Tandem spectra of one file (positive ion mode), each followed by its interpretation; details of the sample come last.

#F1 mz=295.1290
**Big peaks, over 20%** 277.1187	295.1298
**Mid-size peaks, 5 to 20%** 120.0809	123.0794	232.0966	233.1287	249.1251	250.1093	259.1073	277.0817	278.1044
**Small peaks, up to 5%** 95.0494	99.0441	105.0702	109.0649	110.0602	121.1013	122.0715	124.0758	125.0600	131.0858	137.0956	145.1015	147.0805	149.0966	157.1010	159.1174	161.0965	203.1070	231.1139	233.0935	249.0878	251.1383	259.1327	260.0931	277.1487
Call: Composition C14H19N2O5+; not identified further. It comes off at 95 s.
Peak assignments: m/z 95.0494 C6H7O+ | m/z 99.0441 C5H7O2+ (loss of C9H12N2O3) | m/z 105.0702 C8H9+ (loss of C6H10N2O5) | m/z 109.0649 C7H9O+ (loss of C7H10N2O4) | m/z 110.0602 C6H8NO+ (loss of C8H11NO4) | m/z 120.0809 C8H10N+ (loss of C6H9NO5) | m/z 124.0758 C7H10NO+ (loss of C7H9NO4) | m/z 125.0600 C7H9O2+ (loss of C7H10N2O3) | m/z 131.0858 C10H11+ (loss of C4H8N2O5) | m/z 137.0956 C9H13O+ (loss of C5H6N2O4) | m/z 145.1015 C11H13+ (loss of C3H6N2O5) | m/z 147.0805 C10H11O+ (loss of C4H8N2O4) | m/z 149.0966 C10H13O+ (loss of C4H6N2O4) | m/z 157.1010 C12H13+ (loss of C2H6N2O5) | m/z 159.1174 C12H15+ (loss of C2H4N2O5) | m/z 161.0965 C11H13O+ (loss of C3H6N2O4) | m/z 203.1070 C13H15O2+ (loss of CH4N2O3) | m/z 231.1139 C13H15N2O2+ (loss of CH2O2 + H2O) | m/z 232.0966 C13H14NO3+ (loss of CH5NO2) | m/z 233.1287 C13H17N2O2+ (loss of CH2O3) | m/z 249.0878 C12H13N2O4+ (loss of C2H6O) | m/z 251.1383 C13H19N2O3+ (loss of CO2) | m/z 259.1073 C14H15N2O3+ (loss of 2 H2O) | m/z 277.1187 C14H17N2O4+ (loss of H2O) | m/z 295.1298 C14H19N2O5+ precursor

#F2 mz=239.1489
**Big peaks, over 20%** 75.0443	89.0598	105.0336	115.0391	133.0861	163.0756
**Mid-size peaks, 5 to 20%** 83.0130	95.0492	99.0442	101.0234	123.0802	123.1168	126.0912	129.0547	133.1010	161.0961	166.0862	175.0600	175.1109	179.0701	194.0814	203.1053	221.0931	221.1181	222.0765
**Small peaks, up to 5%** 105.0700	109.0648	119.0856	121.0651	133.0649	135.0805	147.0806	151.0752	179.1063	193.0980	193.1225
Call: C10H23O6+; most likely C10H22O6 as [M+H]+. No structure assigned. It comes off at 96 s.
Peak assignments: m/z 75.0443 C3H7O2+ (loss of C7H16O4) | m/z 83.0130 C4H3O2+ (loss of C6H20O4) | m/z 89.0598 C4H9O2+ (loss of C6H14O4) | m/z 95.0492 C6H7O+ (loss of C4H16O5) | m/z 99.0442 C5H7O2+ (loss of C5H16O4) | m/z 101.0234 C4H5O3+ (loss of C6H18O3) | m/z 105.0336 C7H5O+ (loss of C3H18O5) | m/z 105.0700 C8H9+ (loss of C2H14O6) | m/z 109.0648 C7H9O+ (loss of C3H14O5) | m/z 115.0391 C5H7O3+ (loss of C5H16O3) | m/z 119.0856 C9H11+ (loss of CH12O6) | m/z 121.0651 C8H9O+ (loss of C2H14O5) | m/z 123.0802 C8H11O+ (loss of C2H12O5) | m/z 123.1168 C9H15+ (loss of CH8O6) | m/z 129.0547 C6H9O3+ (loss of C4H14O3) | m/z 133.0861 C6H13O3+ (loss of C4H10O3) | m/z 135.0805 C9H11O+ (loss of CH12O5)

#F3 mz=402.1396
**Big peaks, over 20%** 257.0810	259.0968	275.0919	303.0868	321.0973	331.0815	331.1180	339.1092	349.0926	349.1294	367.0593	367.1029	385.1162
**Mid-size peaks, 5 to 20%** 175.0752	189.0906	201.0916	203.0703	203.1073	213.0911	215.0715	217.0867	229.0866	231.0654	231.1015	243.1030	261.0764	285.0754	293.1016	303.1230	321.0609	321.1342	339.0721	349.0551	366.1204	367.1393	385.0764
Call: C17H24NO10+; most likely C17H20O10 as [M+NH4]+. No structure assigned. It comes off at 97 s.
Peak assignments: m/z 175.0752 C11H11O2+ | m/z 189.0906 C12H13O2+ | m/z 201.0916 C13H13O2+ | m/z 203.0703 C12H11O3+ (loss of C5H13NO7) | m/z 203.1073 C13H15O2+ (loss of C4H9NO8) | m/z 213.0911 C14H13O2+ (loss of C3H11NO8) | m/z 217.0867 C13H13O3+ (loss of C4H11NO7) | m/z 229.0866 C14H13O3+ (loss of C3H11NO7) | m/z 231.1015 C14H15O3+ (loss of C3H9NO7) | m/z 257.0810 C15H13O4+ (loss of C2H11NO6) | m/z 259.0968 C15H15O4+ (loss of C2H9NO6) | m/z 261.0764 C14H13O5+ (loss of C3H11NO5) | m/z 275.0919 C15H15O5+ (loss of C2H9NO5) | m/z 285.0754 C16H13O5+ (loss of CH11NO5) | m/z 293.1016 C15H17O6+ (loss of C2H7NO4) | m/z 303.0868 C16H15O6+ (loss of CH9NO4) | m/z 321.0609 C15H13O8+ (loss of C2H11NO2) | m/z 321.0973 C16H17O7+ (loss of CH7NO3) | m/z 331.0815 C17H15O7+ (loss of H9NO3) | m/z 339.0721 C15H15O9+ (loss of C2H9NO) | m/z 349.0926 C17H17O8+ (loss of 2 H2O + NH3) | m/z 367.1029 C17H19O9+ (loss of H2O + NH3)

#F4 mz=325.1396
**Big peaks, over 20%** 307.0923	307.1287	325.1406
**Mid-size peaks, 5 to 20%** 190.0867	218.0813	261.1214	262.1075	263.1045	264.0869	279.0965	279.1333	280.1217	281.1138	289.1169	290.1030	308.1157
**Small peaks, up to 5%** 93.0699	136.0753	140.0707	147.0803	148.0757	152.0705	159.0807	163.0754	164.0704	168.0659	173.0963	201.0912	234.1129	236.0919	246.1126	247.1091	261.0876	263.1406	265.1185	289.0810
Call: Composition C15H21N2O6+; not identified further. It comes off at 99 s.
Peak assignments: m/z 93.0699 C7H9+ | m/z 136.0753 C8H10NO+ (loss of C7H11NO5) | m/z 140.0707 C7H10NO2+ (loss of C8H11NO4) | m/z 147.0803 C10H11O+ (loss of C5H10N2O5) | m/z 148.0757 C9H10NO+ (loss of C6H11NO5) | m/z 152.0705 C8H10NO2+ (loss of C7H11NO4) | m/z 159.0807 C11H11O+ (loss of C4H10N2O5) | m/z 163.0754 C10H11O2+ (loss of C5H10N2O4) | m/z 164.0704 C9H10NO2+ (loss of C6H11NO4) | m/z 168.0659 C8H10NO3+ (loss of C7H11NO3) | m/z 173.0963 C12H13O+ (loss of C3H8N2O5) | m/z 190.0867 C11H12NO2+ (loss of C4H9NO4) | m/z 201.0912 C13H13O2+ (loss of C2H8N2O4) | m/z 218.0813 C12H12NO3+ (loss of C3H9NO3) | m/z 234.1129 C13H16NO3+ (loss of C2H5NO3) | m/z 236.0919 C12H14NO4+ (loss of C3H7NO2) | m/z 246.1126 C14H16NO3+ (loss of CH5NO3) | m/z 261.0876 C13H13N2O4+ (loss of C2H8O2) | m/z 262.1075 C14H16NO4+ (loss of CH5NO2) | m/z 264.0869 C13H14NO5+ (loss of C2H7NO) | m/z 265.1185 C13H17N2O4+ (loss of C2H4O2) | m/z 279.1333 C14H19N2O4+ (loss of CH2O2) | m/z 281.1138 C13H17N2O5+ (loss of C2H4O) | m/z 290.1030 C15H16NO5+ (loss of H2O + NH3) | m/z 307.1287 C15H19N2O5+ (loss of H2O) | m/z 325.1406 C15H21N2O6+ precursor

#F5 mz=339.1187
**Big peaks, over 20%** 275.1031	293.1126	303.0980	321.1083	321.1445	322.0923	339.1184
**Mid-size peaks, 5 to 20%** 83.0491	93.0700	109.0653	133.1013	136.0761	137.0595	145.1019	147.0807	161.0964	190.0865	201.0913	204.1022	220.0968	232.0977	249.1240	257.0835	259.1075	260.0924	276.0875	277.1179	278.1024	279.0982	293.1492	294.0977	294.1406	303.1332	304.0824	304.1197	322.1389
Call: Composition C15H19N2O7+; not identified further. It comes off at 99 s.
Peak assignments: m/z 83.0491 C5H7O+ | m/z 93.0700 C7H9+ | m/z 109.0653 C7H9O+ | m/z 133.1013 C10H13+ | m/z 136.0761 C8H10NO+ | m/z 137.0595 C8H9O2+ | m/z 145.1019 C11H13+ (loss of C4H6N2O7) | m/z 147.0807 C10H11O+ (loss of C5H8N2O6) | m/z 161.0964 C11H13O+ (loss of C4H6N2O6) | m/z 190.0865 C11H12NO2+ (loss of C4H7NO5) | m/z 201.0913 C13H13O2+ (loss of C2H6N2O5) | m/z 204.1022 C12H14NO2+ (loss of C3H5NO5) | m/z 220.0968 C12H14NO3+ (loss of C3H5NO4) | m/z 232.0977 C13H14NO3+ (loss of C2H5NO4) | m/z 249.1240 C13H17N2O3+ (loss of C2H2O4) | m/z 259.1075 C14H15N2O3+ (loss of CH4O4) | m/z 260.0924 C14H14NO4+ (loss of CH5NO3) | m/z 275.1031 C14H15N2O4+ (loss of CH2O2 + H2O) | m/z 276.0875 C14H14NO5+ (loss of CH5NO2) | m/z 277.1179 C14H17N2O4+ (loss of CH2O3) | m/z 278.1024 C14H16NO5+ (loss of CH3NO2) | m/z 279.0982 C13H15N2O5+ (loss of C2H4O2) | m/z 293.1126 C14H17N2O5+ (loss of CH2O2) | m/z 294.0977 C14H16NO6+ (loss of CH3NO) | m/z 303.0980 C15H15N2O5+ (loss of 2 H2O) | m/z 304.0824 C15H14NO6+ (loss of H2O + NH3) | m/z 321.1083 C15H17N2O6+ (loss of H2O) | m/z 322.0923 C15H16NO7+ (loss of NH3) | m/z 339.1184 C15H19N2O7+ precursor

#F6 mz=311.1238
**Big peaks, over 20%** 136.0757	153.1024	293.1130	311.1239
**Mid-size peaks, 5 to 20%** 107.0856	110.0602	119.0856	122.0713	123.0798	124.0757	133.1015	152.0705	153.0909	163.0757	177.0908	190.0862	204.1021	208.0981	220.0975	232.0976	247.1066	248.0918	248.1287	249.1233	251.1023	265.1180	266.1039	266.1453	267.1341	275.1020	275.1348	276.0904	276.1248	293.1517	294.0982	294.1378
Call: C14H19N2O6+; most likely C14H18N2O6 as [M+H]+. No structure assigned. It comes off at 101 s.
Peak assignments: m/z 107.0856 C8H11+ | m/z 110.0602 C6H8NO+ | m/z 119.0856 C9H11+ (loss of C5H8N2O6) | m/z 123.0798 C8H11O+ (loss of C6H8N2O5) | m/z 124.0757 C7H10NO+ (loss of C7H9NO5) | m/z 133.1015 C10H13+ (loss of C4H6N2O6) | m/z 136.0757 C8H10NO+ (loss of C6H9NO5) | m/z 152.0705 C8H10NO2+ (loss of C6H9NO4) | m/z 153.0909 C9H13O2+ (loss of C5H6N2O4) | m/z 153.1024 C8H13N2O+ (loss of C6H6O5) | m/z 163.0757 C10H11O2+ (loss of C4H8N2O4) | m/z 177.0908 C11H13O2+ (loss of C3H6N2O4) | m/z 190.0862 C11H12NO2+ (loss of C3H7NO4) | m/z 204.1021 C12H14NO2+ (loss of C2H5NO4) | m/z 220.0975 C12H14NO3+ (loss of C2H5NO3) | m/z 232.0976 C13H14NO3+ (loss of CH5NO3) | m/z 248.0918 C13H14NO4+ (loss of CH5NO2) | m/z 249.1233 C13H17N2O3+ (loss of CH2O3) | m/z 251.1023 C12H15N2O4+ (loss of C2H4O2) | m/z 265.1180 C13H17N2O4+ (loss of CH2O2) | m/z 267.1341 C13H19N2O4+ (loss of CO2) | m/z 275.1020 C14H15N2O4+ (loss of 2 H2O) | m/z 293.1130 C14H17N2O5+ (loss of H2O) | m/z 294.0982 C14H16NO6+ (loss of NH3) | m/z 311.1239 C14H19N2O6+ precursor

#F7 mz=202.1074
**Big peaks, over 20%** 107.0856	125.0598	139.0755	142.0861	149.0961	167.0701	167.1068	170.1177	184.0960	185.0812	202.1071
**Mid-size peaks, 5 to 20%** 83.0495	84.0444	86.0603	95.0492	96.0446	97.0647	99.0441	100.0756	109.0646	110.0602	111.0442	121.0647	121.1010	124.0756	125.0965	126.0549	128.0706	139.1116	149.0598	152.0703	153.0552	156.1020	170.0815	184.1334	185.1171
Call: Composition C9H16NO4+; not identified further. It comes off at 101 s.
Peak assignments: m/z 83.0495 C5H7O+ (loss of C4H9NO3) | m/z 95.0492 C6H7O+ (loss of C3H9NO3) | m/z 97.0647 C6H9O+ (loss of C3H7NO3) | m/z 99.0441 C5H7O2+ (loss of C4H9NO2) | m/z 107.0856 C8H11+ (loss of CH5NO4) | m/z 109.0646 C7H9O+ (loss of C2H7NO3) | m/z 111.0442 C6H7O2+ (loss of C3H9NO2) | m/z 121.0647 C8H9O+ (loss of CH7NO3) | m/z 125.0598 C7H9O2+ (loss of C2H7NO2) | m/z 125.0965 C8H13O+ (loss of CH3NO3) | m/z 139.0755 C8H11O2+ (loss of CH5NO2) | m/z 149.0598 C9H9O2+ (loss of 2 H2O + NH3) | m/z 152.0703 C8H10NO2+ (loss of CH6O2) | m/z 153.0552 C8H9O3+ (loss of CH7NO) | m/z 156.1020 C8H14NO2+ (loss of CH2O2) | m/z 167.0701 C9H11O3+ (loss of H2O + NH3) | m/z 170.0815 C8H12NO3+ (loss of CH4O) | m/z 184.0960 C9H14NO3+ (loss of H2O) | m/z 185.0812 C9H13O4+ (loss of NH3) | m/z 202.1071 C9H16NO4+ precursor

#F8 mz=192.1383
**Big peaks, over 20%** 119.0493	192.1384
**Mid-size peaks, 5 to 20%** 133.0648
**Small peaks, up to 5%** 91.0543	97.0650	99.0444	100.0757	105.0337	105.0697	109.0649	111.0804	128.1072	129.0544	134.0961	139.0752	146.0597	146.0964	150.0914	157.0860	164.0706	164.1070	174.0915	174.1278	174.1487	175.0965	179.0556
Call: Composition C12H18NO+; not identified further. Class: Benzene and substituted derivatives. It comes off at 101 s.
Peak assignments: m/z 100.0757 C5H10NO+ (loss of C7H8) | m/z 119.0493 C8H7O+ (loss of C4H11N) | m/z 133.0648 C9H9O+ (loss of C3H9N) | m/z 192.1384 C12H18NO+ precursor

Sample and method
Source given for the study: environmental samples
Instrument: Q Exactive
Preparation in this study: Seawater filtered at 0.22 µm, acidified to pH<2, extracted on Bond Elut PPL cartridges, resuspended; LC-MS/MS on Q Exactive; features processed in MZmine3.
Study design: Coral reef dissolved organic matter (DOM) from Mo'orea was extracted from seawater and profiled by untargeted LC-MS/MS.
Material: seawater DOM (PPL extract)
Setting: coral reef, Mo'orea
Method: Q Exactive LC-MS/MS, PPL extract
Dataset: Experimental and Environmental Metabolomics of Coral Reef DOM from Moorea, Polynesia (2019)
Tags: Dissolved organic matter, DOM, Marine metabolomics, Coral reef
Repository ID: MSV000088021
